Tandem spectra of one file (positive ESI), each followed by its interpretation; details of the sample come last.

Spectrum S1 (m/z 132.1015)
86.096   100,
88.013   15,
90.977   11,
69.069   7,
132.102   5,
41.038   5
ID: Likely formula C6H13NO2 ([M+H]+, ion C6H14NO2+). Class: Carboxylic acids and derivatives. Eluted at 214 s.
Assigned peaks: 41.038 = C3H5+ (C3H9NO2 lost); 69.069 = C5H9+ (CH5NO2 lost); 86.096 = C5H12N+ (CH2O2 lost); 132.102 = C6H14NO2+ (precursor)
Ranked candidates for C6H13NO2 [M+H]+: Leucine, CC(C)CC(N)C(=O)O: 0.34; Isoleucine, CCC(C)C(N)C(=O)O: 0.04; something else: 0.62

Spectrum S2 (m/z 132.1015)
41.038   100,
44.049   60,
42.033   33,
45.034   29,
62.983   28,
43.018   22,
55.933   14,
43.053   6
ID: Likely formula C6H13NO2 ([M+H]+, ion C6H14NO2+). Eluted at 345 s.
Assigned peaks: 41.038 = C3H5+ (C3H9NO2 lost); 42.033 = C2H4N+ (C4H10O2 lost); 43.018 = C2H3O+ (C4H11NO lost); 43.053 = C3H7+ (C3H7NO2 lost); 44.049 = C2H6N+ (C4H8O2 lost); 45.034 = C2H5O+ (C4H9NO lost)
Ranked candidates for C6H13NO2 [M+H]+: Leucine, CC(C)CC(N)C(=O)O: 0.12; something else: 0.88

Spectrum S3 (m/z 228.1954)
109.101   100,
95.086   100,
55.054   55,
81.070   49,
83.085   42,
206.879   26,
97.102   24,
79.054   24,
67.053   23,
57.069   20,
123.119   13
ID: The ion is C13H26NO2+. Eluted at 287 s.
Assigned peaks: 55.054 = C4H7+; 79.054 = C6H7+; 81.070 = C6H9+; 83.085 = C6H11+; 95.086 = C7H11+; 109.101 = C8H13+

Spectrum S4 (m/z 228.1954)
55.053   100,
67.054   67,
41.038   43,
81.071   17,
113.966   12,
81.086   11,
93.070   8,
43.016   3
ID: The ion is C13H26NO2+. Eluted at 285 s.
Assigned peaks: 41.038 = C3H5+; 55.053 = C4H7+; 67.054 = C5H7+; 81.071 = C6H9+; 93.070 = C7H9+

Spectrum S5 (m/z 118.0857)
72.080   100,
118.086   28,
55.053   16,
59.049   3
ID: The ion is C5H12NO2+. Class: Carboxylic acids and derivatives. Eluted at 221 s.
Assigned peaks: 72.080 = C4H10N+ (CH2O2 lost); 118.086 = C5H12NO2+ (precursor)

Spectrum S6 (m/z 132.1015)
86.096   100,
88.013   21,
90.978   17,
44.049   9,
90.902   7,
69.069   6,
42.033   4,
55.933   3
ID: Tentative: Leucine (C6H13NO2, [M+H]+), CC(C)CC(N)C(=O)O, or a close isomer. Eluted at 296 s.
Assigned peaks: 44.049 = C2H6N+ (C4H8O2 lost); 69.069 = C5H9+ (CH5NO2 lost); 86.096 = C5H12N+ (CH2O2 lost)

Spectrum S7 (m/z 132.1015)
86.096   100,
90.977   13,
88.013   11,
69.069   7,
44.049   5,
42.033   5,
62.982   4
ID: Formula C6H13NO2, ion [M+H]+. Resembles Leucine (CC(C)CC(N)C(=O)O) but not peak for peak; possibly an isomer. Alternative with the same formula: Norleucine (CCCCC(N)C(=O)O). (Carboxylic acids and derivatives). Eluted at 238 s.
Assigned peaks: 44.049 = C2H6N+ (C4H8O2 lost); 69.069 = C5H9+ (CH5NO2 lost); 86.096 = C5H12N+ (CH2O2 lost)

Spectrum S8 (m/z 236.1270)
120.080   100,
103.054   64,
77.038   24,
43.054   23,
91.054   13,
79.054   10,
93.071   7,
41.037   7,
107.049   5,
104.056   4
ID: Likely formula C13H17NO3 ([M+H]+, ion C13H18NO3+). Class: Carboxylic acids and derivatives. Eluted at 229 s.
Assigned peaks: 43.054 = C3H7+; 77.038 = C6H5+; 79.054 = C6H7+; 91.054 = C7H7+; 93.071 = C7H9+; 103.054 = C8H7+; 107.049 = C7H7O+; 120.080 = C8H10N+
Ranked candidates for C13H17NO3 [M+H]+: 2-(2-methylpropanoylamino)-3-phenylpropanoic acid, CC(C)C(=O)NC(Cc1ccccc1)C(=O)O: 0.47; Phe-C4:0, CCCC(=O)NC(Cc1ccccc1)C(=O)O: 0.03; something else: 0.50

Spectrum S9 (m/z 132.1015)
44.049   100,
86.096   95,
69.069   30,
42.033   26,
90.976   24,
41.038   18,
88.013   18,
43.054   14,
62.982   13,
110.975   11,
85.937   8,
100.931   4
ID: Likely formula C6H13NO2 ([M+H]+, ion C6H14NO2+). Class: Carboxylic acids and derivatives. Eluted at 212 s.
Assigned peaks: 42.033 = C2H4N+ (C4H10O2 lost); 43.054 = C3H7+ (C3H7NO2 lost); 44.049 = C2H6N+ (C4H8O2 lost); 69.069 = C5H9+ (CH5NO2 lost); 86.096 = C5H12N+ (CH2O2 lost)
Ranked candidates for C6H13NO2 [M+H]+: Leucine, CC(C)CC(N)C(=O)O: 0.27; Isoleucine, CCC(C)C(N)C(=O)O: 0.10; something else: 0.63

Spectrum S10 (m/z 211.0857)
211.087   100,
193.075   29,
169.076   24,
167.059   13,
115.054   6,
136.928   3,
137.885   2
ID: [M+H]+ of C13H10N2O: 1-acetyl beta carboline, CC(=O)c1nccc2c1[nH]c1ccccc12, or an isomer much like it. Class: Harmala alkaloids. Eluted at 290 s.
Assigned peaks: 115.054 = C9H7+ (C4H4N2O lost); 167.059 = C11H7N2+ (C2H4O lost); 169.076 = C11H9N2+ (C2H2O lost); 193.075 = C13H9N2+ (H2O lost); 211.087 = C13H11N2O+ (precursor)
Ranked candidates for C13H10N2O [M+H]+: 1-acetyl beta carboline, CC(=O)c1nccc2c1[nH]c1ccccc12: 0.45; something else: 0.55

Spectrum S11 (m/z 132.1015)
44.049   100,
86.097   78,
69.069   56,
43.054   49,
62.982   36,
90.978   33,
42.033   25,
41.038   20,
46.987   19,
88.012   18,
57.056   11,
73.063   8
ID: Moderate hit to Leucine, CC(C)CC(N)C(=O)O; C6H13NO2 as [M+H]+. The formula is firmer than the structure. Belongs to Organic acids and derivatives / Carboxylic acids and derivatives. Eluted at 268 s.
Assigned peaks: 41.038 = C3H5+ (C3H9NO2 lost); 43.054 = C3H7+ (C3H7NO2 lost); 44.049 = C2H6N+ (C4H8O2 lost); 69.069 = C5H9+ (CH5NO2 lost); 86.097 = C5H12N+ (CH2O2 lost)

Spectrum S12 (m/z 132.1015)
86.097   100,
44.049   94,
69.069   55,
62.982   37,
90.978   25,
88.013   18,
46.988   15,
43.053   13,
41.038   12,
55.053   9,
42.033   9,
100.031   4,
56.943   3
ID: Likely formula C6H13NO2 ([M+H]+, ion C6H14NO2+). Eluted at 214 s.
Assigned peaks: 41.038 = C3H5+ (C3H9NO2 lost); 42.033 = C2H4N+ (C4H10O2 lost); 43.053 = C3H7+ (C3H7NO2 lost); 44.049 = C2H6N+ (C4H8O2 lost); 69.069 = C5H9+ (CH5NO2 lost); 86.097 = C5H12N+ (CH2O2 lost)
Ranked candidates for C6H13NO2 [M+H]+: Leucine, CC(C)CC(N)C(=O)O: 0.27; Isoleucine, CCC(C)C(N)C(=O)O: 0.10; something else: 0.63

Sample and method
Organism: Penicillium atrosanguineum
Acquired on: 6545 Q-TOF LC/MS
Preparation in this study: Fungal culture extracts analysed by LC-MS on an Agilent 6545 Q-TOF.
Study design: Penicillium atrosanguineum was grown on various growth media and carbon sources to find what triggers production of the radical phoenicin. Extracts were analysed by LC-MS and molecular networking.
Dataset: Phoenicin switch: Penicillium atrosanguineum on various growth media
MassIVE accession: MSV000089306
